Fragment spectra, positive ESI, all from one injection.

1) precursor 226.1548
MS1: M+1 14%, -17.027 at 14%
{"peaks": [[209.128, 100, "C11H17N2O2+ (loss of NH3)"], [125.071, 76, "C6H9N2O+"], [70.065, 69, "C4H8N+"], [84.081, 26, "C5H10N+"], [226.155, 21, "C11H20N3O2+ precursor"], [111.925, 15], [190.856, 14]]}
Which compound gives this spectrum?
Ion C11H20N3O2+, likely [M+H]+ of C11H19N3O2; structure open. Likely class: Carboxylic acids and derivatives. Retention 0.3 min. CE 50.
Chance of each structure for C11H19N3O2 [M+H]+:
  NCCCCC1NC(=O)C2CCCN2C1=O 0.30
  none of these 0.70

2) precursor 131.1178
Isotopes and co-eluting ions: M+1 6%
{"peaks": [[86.096, 100, "C5H12N+ (loss of CH3NO)"], [69.070, 43, "C5H9+ (loss of CH6N2O)"], [114.091, 40, "C6H12NO+ (loss of NH3)"], [85.084, 35], [58.029, 35, "C2H4NO+ (loss of C4H11N)"], [103.054, 32], [85.048, 27], [46.029, 24, "CH4NO+ (loss of C5H11N)"], [57.033, 20, "C3H5O+ (loss of C3H10N2)"], [72.081, 19, "C4H10N+ (loss of C2H5NO)"]]}
What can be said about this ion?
Ion C6H15N2O+, likely [M+H]+ of C6H14N2O; structure open. Likely class: Carboxylic acids and derivatives. Retention 0.3 min. CE 50.
Chance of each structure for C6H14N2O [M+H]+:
  N-(5-aminopentyl)formamide, NCCCCCNC=O 0.45
  none of these 0.55

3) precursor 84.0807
{"peaks": [[84.081, 100, "C5H10N+ precursor"], [56.049, 33, "C3H6N+ (loss of C2H4)"], [41.039, 4, "C3H5+ (loss of C2H5N)"]]}
What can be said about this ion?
Composition C5H10N+; not identified further. Retention 0.3 min. CE 50.

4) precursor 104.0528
{"peaks": [[56.049, 100, "C3H6N+ (loss of CH4S)"], [61.011, 68, "C2H5S+ (loss of C2H5N)"], [58.065, 16, "C3H8N+ (loss of CH2S)"], [87.044, 10], [57.033, 7], [74.060, 7], [60.081, 5, "C3H10N+ (loss of CS)"], [50.917, 5], [69.034, 5]]}
Identity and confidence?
Composition C4H10NS+; not identified further. May be an in-source fragment. Retention 0.3 min. CE 50.

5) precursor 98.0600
{"peaks": [[70.065, 100, "C4H8N+ (loss of CO)"], [98.060, 40, "C5H8NO+ precursor"], [70.069, 19]]}
Identity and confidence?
Composition C5H8NO+; not identified further. Retention 0.3 min. CE 50.
Chance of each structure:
  Proline, O=C(O)C1CCCN1 as [M+H-H2O]+ 0.07
  3-prop-2-enylaziridin-2-one, C=CCC1NC1=O as [M+H]+ 0.03
  none of these 0.90

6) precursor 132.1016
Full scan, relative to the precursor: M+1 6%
{"peaks": [[86.096, 100, "C5H12N+ (loss of CH2O2)"], [57.033, 20], [44.049, 11, "C2H6N+ (loss of C4H8O2)"], [58.029, 7], [56.049, 7], [86.060, 4], [69.070, 4, "C5H9+ (loss of CH5NO2)"], [84.044, 4]]}
Which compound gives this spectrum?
Level 3: C6H13NO2 | [M+H]+ | Leucine or isomer | O=C(O)C(N)CC(C)C Could also be Norleucine (CCCCC(N)C(=O)O). Compound class: Carboxylic acids and derivatives. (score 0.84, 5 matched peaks). Retention 0.3 min. CE 50.

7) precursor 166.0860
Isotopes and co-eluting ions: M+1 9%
{"peaks": [[120.081, 100, "C8H10N+ (loss of CH2O2)"], [103.054, 14, "C8H7+ (loss of CH5NO2)"]]}
Identity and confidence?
C9H11NO2, seen as [M+H]+. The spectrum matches Phenylalanine, NC(Cc1ccccc1)C(=O)O (MSI level 2). (Organic acids and derivatives > Carboxylic acids and derivatives). Retention 0.3 min. CE 50.

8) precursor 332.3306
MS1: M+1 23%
{"peaks": [[91.054, 100, "C7H7+"], [332.331, 45, "C23H42N+ precursor"], [58.065, 39, "C3H8N+"], [240.268, 25, "C16H34N+ (loss of C7H8)"]]}
Which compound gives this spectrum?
[M]+ of C23H42N: Benzyl-dimethyl-tetradecylammonium, CCCCCCCCCCCCCC[N+](C)(C)Cc1ccccc1, or an isomer much like it. Likely class: Benzene and substituted derivatives. Retention 0.3 min. CE 50.
Chance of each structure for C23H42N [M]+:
  Benzyl-dimethyl-tetradecylammonium, CCCCCCCCCCCCCC[N+](C)(C)Cc1ccccc1 0.97
  none of these 0.03

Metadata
Species: Escherichia coli
Mass spectrometer: Thermo Orbitrap Exploris 240
Sample: material: culture supernatant; time: 4 h; strain: clinical isolate; treatment: untreated growth control
Dataset: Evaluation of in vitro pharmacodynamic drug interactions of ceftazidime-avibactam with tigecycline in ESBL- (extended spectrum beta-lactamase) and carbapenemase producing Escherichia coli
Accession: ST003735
